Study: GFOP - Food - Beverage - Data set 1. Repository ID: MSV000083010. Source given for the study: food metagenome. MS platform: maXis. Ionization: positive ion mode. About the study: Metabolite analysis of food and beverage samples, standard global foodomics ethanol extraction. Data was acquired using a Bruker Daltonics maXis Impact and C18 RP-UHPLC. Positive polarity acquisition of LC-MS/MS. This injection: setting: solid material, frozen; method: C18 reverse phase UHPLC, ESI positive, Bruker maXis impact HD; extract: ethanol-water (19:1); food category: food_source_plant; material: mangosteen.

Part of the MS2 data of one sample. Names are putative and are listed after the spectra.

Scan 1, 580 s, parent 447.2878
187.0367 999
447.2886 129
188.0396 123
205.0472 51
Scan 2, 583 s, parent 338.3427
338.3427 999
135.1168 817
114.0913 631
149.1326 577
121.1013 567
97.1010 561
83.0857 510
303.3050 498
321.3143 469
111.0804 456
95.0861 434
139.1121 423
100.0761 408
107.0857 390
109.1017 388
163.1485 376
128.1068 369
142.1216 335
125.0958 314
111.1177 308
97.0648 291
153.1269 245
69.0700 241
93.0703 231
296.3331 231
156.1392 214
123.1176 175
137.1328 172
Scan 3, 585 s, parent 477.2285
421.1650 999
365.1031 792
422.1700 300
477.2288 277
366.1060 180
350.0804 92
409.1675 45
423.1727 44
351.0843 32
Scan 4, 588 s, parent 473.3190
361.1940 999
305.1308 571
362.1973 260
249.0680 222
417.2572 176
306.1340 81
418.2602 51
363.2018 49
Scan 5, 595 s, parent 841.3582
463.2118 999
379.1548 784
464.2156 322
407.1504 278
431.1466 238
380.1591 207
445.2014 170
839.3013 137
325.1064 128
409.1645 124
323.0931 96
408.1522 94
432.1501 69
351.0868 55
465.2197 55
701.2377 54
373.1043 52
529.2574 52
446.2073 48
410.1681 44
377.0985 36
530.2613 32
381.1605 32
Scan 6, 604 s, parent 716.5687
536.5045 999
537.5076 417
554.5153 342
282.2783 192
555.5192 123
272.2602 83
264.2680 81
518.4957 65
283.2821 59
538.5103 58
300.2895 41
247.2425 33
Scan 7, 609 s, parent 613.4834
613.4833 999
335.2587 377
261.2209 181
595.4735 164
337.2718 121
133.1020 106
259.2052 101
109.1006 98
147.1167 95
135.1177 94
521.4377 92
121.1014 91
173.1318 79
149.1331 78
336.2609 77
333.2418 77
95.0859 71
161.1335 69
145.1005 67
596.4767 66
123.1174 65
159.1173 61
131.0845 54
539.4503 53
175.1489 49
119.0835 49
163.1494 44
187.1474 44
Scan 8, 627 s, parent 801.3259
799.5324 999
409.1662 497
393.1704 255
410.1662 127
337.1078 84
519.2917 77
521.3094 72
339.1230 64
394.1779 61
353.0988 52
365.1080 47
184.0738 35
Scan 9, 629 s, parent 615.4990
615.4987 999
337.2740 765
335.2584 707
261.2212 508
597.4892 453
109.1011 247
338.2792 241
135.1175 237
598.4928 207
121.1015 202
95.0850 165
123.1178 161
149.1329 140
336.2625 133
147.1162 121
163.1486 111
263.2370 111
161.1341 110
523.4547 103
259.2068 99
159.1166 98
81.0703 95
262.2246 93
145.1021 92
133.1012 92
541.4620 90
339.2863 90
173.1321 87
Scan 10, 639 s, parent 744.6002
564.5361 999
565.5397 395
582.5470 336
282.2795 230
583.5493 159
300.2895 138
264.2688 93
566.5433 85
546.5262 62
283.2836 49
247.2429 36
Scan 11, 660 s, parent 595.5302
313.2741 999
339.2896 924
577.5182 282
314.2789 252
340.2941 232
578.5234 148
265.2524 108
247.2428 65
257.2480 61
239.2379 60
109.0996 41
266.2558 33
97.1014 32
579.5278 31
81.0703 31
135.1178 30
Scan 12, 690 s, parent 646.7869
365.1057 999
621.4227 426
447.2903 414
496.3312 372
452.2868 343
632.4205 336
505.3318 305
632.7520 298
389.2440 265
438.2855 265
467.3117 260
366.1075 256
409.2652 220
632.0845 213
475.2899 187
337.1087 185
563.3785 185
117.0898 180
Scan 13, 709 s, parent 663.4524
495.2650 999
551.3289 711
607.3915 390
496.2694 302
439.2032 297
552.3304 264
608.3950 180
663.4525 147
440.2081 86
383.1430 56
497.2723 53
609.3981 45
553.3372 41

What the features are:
1 (447.2878): C28H40NaO3+; most likely C28H40O3 as [M+Na]+. No structure assigned.
Peak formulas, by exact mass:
187.0367: C9H8NaO3+
447.2886: precursor
2 (338.3427): [M+H]+ of FA 22:1 amide, C22H43NO; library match, given at the level the spectrum supports. Double-bond position and branching are not determined. Compound class: fatty acid amide.
Peak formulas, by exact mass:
69.0700: C5H9+
83.0857: C6H11+
93.0703: C7H9+
95.0861: C7H11+
97.0648: C6H9O+
97.1010: C7H13+
100.0761: C5H10NO+
107.0857: C8H11+
109.1017: C8H13+
111.0804: C7H11O+
111.1177: C8H15+
114.0913: C6H12NO+
121.1013: C9H13+
123.1176: C9H15+
125.0958: C8H13O+
128.1068: C7H14NO+
135.1168: C10H15+
137.1328: C10H17+
139.1121: C9H15O+ loss of C13H29N
149.1326: C11H17+ loss of C11H27NO
153.1269: C10H17O+ loss of C12H27N
156.1392: C9H18NO+ loss of C13H26
163.1485: C12H19+ loss of C10H25NO
303.3050: C22H39+ loss of H2O + NH3
321.3143: C22H41O+ loss of NH3
338.3427: precursor
3 (477.2285): C29H33O6+; most likely C29H32O6 as [M+H]+. No structure assigned. Class: Benzopyrans.
Peak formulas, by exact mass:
365.1031: C21H17O6+ loss of C8H16
421.1650: C25H25O6+ loss of C4H8
477.2288: precursor
4 (473.3190): C29H46O3P+; most likely C29H45O3P as [M+H]+. No structure assigned. Class: Benzene and substituted derivatives.
Ranked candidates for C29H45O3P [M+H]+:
CC(C)(C)c1ccc(OP(C)(=O)Oc2ccc(C(C)(C)C)cc2C(C)(C)C)c(C(C)(C)C)c1, p=0.25
bis(2,4-ditert-butylphenyl) methyl phosphite, COP(Oc1ccc(C(C)(C)C)cc1C(C)(C)C)Oc1ccc(C(C)(C)C)cc1C(C)(C)C, p=0.14
Cc1cc(C(C)(C)C)c(OP(O)Oc2ccc(C(C)(C)C)cc2C(C)(C)C)c(C(C)(C)C)c1, p=0.11
not listed, p=0.50
Peak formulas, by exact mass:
249.0680: C13H14O3P+
305.1308: C17H22O3P+ loss of C12H24
361.1940: C21H30O3P+ loss of C8H16
5 (841.3582): Unassigned.
6 (716.5687): C40H78NO9+; most likely C40H77NO9 as [M+H]+. No structure assigned. Class: Sphingolipids.
Peak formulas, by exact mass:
264.2680: C18H34N+
282.2783: C18H36NO+
300.2895: C18H38NO2+
536.5045: C34H66NO3+ loss of C6H12O6
554.5153: C34H68NO4+ loss of C6H10O5
7 (613.4834): C39H65O5+; most likely C39H64O5 as [M+H]+. No structure assigned. Class: Glycerolipids.
Peak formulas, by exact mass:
95.0859: C7H11+
109.1006: C8H13+
121.1014: C9H13+
123.1174: C9H15+
133.1020: C10H13+
135.1177: C10H15+
145.1005: C11H13+
147.1167: C11H15+
149.1331: C11H17+
159.1173: C12H15+
173.1318: C13H17+
175.1489: C13H19+
187.1474: C14H19+
259.2052: C18H27O+
261.2209: C18H29O+
333.2418: C21H33O3+
335.2587: C21H35O3+
595.4735: C39H63O4+ loss of H2O
613.4833: precursor
8 (801.3259): No confident match or formula.
9 (615.4990): Tentative composition C39H67O5+.
Peak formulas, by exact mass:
81.0703: C6H9+
95.0850: C7H11+
109.1011: C8H13+
121.1015: C9H13+
123.1178: C9H15+
133.1012: C10H13+
135.1175: C10H15+
145.1021: C11H13+
147.1162: C11H15+
149.1329: C11H17+
159.1166: C12H15+
163.1486: C12H19+
173.1321: C13H17+
261.2212: C18H29O+
263.2370: C18H31O+
335.2584: C21H35O3+
337.2740: C21H37O3+
541.4620: C36H61O3+ loss of C3H6O2
597.4892: C39H65O4+ loss of H2O
615.4987: precursor
10 (744.6002): [M+H]+ of HexCer 36:1;O3, C42H81NO9.
Peak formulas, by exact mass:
264.2688: C18H34N+
282.2795: C18H36NO+
300.2895: C18H38NO2+
546.5262: C36H68NO2+ loss of C6H14O7
564.5361: C36H70NO3+ loss of C6H12O6
582.5470: C36H72NO4+ loss of C6H10O5
11 (595.5302): Tentative composition C37H71O5+.
Peak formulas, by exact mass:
239.2379: C16H31O+
247.2428: C18H31+
257.2480: C16H33O2+
265.2524: C18H33O+
313.2741: C19H37O3+
339.2896: C21H39O3+
577.5182: C37H69O4+ loss of H2O
12 (646.7869): No confident match or formula.
13 (663.4524): [M+H]+, C42H63O4P, CC(C)(C)c1ccc(OP(=O)(Oc2ccc(C(C)(C)C)cc2C(C)(C)C)Oc2ccc(C(C)(C)C)cc2C(C)(C)C)c(C(C)(C)C)c1, Tris(2,4-di-tert-butylphenyl)phosphate [level 2]. Class: Organic acids and derivatives > Organic phosphoric acids and derivatives.
Peak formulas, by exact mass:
439.2032: C26H32O4P+
495.2650: C30H40O4P+ loss of C12H24
551.3289: C34H48O4P+ loss of C8H16
607.3915: C38H56O4P+ loss of C4H8
663.4525: precursor
